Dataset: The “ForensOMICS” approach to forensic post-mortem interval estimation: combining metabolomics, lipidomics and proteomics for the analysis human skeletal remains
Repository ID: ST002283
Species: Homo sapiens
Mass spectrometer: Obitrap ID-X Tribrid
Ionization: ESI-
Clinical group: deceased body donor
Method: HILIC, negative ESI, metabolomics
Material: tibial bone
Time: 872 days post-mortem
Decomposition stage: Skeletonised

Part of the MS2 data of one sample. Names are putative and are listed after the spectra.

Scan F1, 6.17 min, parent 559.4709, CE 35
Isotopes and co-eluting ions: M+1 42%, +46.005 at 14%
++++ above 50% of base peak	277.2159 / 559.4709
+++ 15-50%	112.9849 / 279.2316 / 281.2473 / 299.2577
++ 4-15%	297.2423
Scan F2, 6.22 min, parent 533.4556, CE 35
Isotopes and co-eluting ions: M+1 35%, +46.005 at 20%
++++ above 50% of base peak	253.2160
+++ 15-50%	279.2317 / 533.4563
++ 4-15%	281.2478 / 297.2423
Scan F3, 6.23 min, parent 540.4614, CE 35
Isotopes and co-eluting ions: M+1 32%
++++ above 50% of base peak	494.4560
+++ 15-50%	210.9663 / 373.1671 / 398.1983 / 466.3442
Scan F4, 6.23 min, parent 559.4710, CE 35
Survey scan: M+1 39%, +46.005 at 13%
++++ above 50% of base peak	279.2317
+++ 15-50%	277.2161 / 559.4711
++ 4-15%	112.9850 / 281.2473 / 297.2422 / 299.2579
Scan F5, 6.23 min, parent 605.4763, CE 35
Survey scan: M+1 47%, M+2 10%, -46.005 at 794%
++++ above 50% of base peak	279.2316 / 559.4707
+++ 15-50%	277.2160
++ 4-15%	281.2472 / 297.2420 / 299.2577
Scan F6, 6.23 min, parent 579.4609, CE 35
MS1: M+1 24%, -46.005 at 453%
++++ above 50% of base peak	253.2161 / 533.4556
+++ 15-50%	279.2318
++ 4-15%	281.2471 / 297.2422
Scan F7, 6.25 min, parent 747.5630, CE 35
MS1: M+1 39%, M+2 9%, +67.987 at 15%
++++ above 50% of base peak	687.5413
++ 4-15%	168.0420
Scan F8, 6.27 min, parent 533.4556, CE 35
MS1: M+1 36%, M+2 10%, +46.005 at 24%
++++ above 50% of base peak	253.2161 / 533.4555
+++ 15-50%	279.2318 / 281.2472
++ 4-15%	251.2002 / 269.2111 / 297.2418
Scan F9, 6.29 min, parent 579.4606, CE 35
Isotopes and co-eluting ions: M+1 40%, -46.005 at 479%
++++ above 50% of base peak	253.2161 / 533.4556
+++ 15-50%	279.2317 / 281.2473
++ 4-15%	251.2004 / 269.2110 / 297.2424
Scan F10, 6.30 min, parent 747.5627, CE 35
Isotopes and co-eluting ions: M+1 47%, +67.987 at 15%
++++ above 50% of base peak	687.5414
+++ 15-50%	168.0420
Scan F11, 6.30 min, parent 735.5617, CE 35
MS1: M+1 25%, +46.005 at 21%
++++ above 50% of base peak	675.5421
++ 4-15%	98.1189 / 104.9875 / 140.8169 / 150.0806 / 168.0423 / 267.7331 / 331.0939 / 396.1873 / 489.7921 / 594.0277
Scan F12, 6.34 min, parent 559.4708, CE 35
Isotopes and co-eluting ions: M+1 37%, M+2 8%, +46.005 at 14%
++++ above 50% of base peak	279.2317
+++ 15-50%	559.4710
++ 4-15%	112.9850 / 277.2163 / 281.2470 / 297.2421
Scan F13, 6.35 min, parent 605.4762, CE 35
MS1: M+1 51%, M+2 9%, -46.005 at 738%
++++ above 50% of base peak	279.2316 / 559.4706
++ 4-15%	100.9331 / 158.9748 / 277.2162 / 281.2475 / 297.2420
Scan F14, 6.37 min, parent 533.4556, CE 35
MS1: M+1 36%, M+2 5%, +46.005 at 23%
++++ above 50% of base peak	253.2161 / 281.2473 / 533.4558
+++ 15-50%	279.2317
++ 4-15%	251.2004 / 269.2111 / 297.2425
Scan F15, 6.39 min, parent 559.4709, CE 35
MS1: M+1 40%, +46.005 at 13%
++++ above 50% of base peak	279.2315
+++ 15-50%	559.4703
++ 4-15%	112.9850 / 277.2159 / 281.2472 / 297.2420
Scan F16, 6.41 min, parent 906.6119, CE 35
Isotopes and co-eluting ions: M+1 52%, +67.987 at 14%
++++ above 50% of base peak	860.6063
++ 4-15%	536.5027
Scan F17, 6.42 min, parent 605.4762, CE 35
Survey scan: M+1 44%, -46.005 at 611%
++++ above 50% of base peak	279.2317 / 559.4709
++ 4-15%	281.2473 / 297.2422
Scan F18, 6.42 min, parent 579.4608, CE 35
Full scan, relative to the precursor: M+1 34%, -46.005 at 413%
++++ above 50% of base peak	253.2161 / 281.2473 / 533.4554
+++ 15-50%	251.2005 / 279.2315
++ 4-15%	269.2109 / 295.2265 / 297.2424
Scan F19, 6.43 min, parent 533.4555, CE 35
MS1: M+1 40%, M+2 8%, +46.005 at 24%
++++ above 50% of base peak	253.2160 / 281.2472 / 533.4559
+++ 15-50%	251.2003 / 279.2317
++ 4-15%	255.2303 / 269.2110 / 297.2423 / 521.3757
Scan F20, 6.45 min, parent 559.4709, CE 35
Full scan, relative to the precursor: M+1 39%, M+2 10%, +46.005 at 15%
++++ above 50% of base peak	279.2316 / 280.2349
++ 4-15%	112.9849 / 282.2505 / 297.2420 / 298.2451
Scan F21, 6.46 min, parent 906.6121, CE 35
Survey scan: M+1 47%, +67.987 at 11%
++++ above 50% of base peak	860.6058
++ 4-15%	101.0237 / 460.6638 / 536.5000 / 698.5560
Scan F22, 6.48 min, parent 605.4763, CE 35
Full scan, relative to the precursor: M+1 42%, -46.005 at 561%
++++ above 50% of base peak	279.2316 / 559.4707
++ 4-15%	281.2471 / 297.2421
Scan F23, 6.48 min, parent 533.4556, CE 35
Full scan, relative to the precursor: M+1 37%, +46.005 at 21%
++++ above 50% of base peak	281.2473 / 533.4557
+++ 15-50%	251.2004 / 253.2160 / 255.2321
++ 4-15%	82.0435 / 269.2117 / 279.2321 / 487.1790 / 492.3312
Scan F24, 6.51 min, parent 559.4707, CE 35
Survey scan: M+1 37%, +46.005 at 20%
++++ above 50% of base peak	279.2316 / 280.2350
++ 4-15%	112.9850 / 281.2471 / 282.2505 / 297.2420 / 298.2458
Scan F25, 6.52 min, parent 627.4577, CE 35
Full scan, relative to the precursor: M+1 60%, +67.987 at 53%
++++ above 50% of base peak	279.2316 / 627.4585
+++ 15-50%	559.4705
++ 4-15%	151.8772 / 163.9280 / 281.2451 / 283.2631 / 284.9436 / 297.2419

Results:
F1 (559.4709): Composition C36H63O4-; not identified further. Class: Fatty Acyls. Estimated probability 1.00.
F2 (533.4556): Composition C34H61O4-; not identified further. Class: Fatty Acyls. Estimated probability 1.00.
F3 (540.4614): Composition C32H62NO5-; not identified further.
F4 (559.4710): Composition C36H63O4-; not identified further. Class: Fatty Acyls. Estimated probability 1.00.
F5 (605.4763): Composition C37H65O6-; not identified further. Class: Fatty Acyls.
F6 (579.4609): Composition C35H63O6-; not identified further. Class: Fatty Acyls. Estimated probability 0.99.
F7 (747.5630): SM 34:1;O2, C39H79N2O6P, [M+HCOO]-; sphingomyelin by its class-specific fragments.
F8 (533.4556): Composition C34H61O4-; not identified further. Class: Fatty Acyls.
F9 (579.4606): Composition C35H63O6-; not identified further. Class: Fatty Acyls. Estimated probability 0.99.
F10 (747.5627): [M+HCOO]- of SM 34:1;O2, C39H79N2O6P (rule-based lipid annotation).
F11 (735.5617): Fragments are those of a sphingomyelin. Mass fits SM 33:0;O2, C38H79N2O6P, as [M+HCOO]-.
F12 (559.4708): Composition C36H63O4-; not identified further. Class: Fatty Acyls.
F13 (605.4762): Composition C37H65O6-; not identified further. Class: Fatty Acyls. Estimated probability 0.97.
F14 (533.4556): Assigned ions: 281.2473 C18H33O2-, 279.2317 C18H31O2-, 253.2161 C16H29O2-. Composition C34H61O4-; not identified further. Class: Fatty Acyls. Estimated probability 1.00.
F15 (559.4709): Composition C36H63O4-; not identified further. Class: Fatty Acyls. Estimated probability 1.00.
F16 (906.6119): Composition C47H88NO15-; not identified further. Class: Sphingolipids.
F17 (605.4762): Composition C37H65O6-; not identified further. Class: Fatty Acyls. Estimated probability 0.97.
F18 (579.4608): Fragment formulas: 533.4554 C34H61O4-, 281.2473 C18H33O2-. Composition C35H63O6-; not identified further. Class: Fatty Acyls. Estimated probability 0.99.
F19 (533.4555): Composition C34H61O4-; not identified further. Class: Fatty Acyls. Estimated probability 1.00.
F20 (559.4709): Assigned ions: 297.2420 C18H33O3-, 279.2316 C18H31O2-. Composition C36H63O4-; not identified further. Class: Fatty Acyls. Estimated probability 1.00.
F21 (906.6121): Composition C47H88NO15-; not identified further. Class: Sphingolipids.
F22 (605.4763): Composition C37H65O6-; not identified further. Class: Fatty Acyls.
F23 (533.4556): Composition C34H61O4-; not identified further. Class: Fatty Acyls.
F24 (559.4707): Composition C36H63O4-; not identified further. Class: Fatty Acyls.
F25 (627.4577): Likely formula C36H64O4 ([M-H+HCOONa]-, ion C37H64NaO6-). Class: Fatty Acyls. Another ion of the same compound would help confirm this.
